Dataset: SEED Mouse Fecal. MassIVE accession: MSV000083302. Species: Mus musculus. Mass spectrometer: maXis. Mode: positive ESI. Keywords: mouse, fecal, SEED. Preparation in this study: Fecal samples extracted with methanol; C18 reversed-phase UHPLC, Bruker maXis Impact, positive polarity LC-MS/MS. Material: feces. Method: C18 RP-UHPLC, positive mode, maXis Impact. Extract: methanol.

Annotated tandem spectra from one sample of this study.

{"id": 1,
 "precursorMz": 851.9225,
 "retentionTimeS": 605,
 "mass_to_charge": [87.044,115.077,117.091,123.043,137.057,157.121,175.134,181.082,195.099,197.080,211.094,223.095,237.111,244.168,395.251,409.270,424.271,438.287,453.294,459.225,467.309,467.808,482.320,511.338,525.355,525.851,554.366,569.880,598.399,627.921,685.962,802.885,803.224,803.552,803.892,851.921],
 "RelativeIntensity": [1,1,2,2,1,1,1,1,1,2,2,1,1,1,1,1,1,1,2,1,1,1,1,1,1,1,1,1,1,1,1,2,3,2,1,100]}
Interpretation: Unassigned.

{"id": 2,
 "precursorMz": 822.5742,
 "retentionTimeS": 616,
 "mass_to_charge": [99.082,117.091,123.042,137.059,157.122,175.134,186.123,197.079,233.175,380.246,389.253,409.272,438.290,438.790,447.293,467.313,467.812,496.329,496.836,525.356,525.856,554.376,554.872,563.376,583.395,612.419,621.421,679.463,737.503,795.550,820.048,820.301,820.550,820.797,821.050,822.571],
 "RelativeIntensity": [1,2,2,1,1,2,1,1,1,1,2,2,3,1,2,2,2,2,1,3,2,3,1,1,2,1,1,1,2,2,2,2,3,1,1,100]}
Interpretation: Not annotated.

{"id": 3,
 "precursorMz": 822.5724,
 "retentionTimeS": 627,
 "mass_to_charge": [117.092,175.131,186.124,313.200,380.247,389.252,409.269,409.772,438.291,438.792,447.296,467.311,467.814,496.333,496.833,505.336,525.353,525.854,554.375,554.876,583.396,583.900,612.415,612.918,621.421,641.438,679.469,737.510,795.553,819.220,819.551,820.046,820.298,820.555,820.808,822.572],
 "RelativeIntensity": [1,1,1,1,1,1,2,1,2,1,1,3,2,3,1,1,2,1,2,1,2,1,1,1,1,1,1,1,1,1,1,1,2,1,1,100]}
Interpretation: No confident match or formula.

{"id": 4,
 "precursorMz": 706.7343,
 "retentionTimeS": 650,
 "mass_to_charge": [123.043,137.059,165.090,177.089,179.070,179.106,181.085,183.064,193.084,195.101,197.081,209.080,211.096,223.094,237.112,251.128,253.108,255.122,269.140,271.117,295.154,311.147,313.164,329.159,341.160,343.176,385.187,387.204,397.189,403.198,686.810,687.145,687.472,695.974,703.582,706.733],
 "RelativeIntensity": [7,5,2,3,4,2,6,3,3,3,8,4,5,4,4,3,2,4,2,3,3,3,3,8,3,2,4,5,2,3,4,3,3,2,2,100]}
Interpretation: Unknown.

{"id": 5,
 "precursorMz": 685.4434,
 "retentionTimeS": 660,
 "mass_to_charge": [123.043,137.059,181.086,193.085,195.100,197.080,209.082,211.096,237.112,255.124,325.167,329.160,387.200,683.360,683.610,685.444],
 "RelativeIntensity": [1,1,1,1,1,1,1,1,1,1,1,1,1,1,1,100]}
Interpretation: Unassigned.

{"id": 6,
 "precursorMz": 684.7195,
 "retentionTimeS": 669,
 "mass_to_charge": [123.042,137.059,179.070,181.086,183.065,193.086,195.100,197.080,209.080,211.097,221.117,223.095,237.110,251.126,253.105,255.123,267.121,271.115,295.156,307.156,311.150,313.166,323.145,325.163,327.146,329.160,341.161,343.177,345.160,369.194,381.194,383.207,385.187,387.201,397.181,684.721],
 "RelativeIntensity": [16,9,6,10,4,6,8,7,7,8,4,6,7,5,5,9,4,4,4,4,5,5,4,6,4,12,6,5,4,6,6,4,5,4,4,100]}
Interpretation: Unknown.

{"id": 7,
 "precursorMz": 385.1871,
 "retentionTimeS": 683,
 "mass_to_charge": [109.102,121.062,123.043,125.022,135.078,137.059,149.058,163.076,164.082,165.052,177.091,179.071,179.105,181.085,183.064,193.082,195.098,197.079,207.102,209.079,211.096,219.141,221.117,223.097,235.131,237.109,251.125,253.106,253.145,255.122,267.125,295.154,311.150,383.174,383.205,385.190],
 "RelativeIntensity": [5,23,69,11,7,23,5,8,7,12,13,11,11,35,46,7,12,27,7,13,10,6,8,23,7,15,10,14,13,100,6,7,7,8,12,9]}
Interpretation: Not annotated.

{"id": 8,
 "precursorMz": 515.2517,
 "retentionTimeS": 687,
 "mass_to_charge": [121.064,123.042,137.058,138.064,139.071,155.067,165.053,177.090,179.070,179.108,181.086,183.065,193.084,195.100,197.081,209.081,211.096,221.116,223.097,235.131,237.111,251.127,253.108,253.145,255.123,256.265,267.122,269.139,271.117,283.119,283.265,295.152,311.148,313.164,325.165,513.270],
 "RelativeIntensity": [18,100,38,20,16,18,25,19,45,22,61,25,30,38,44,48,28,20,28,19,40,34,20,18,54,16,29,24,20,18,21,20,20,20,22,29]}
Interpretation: Unknown.
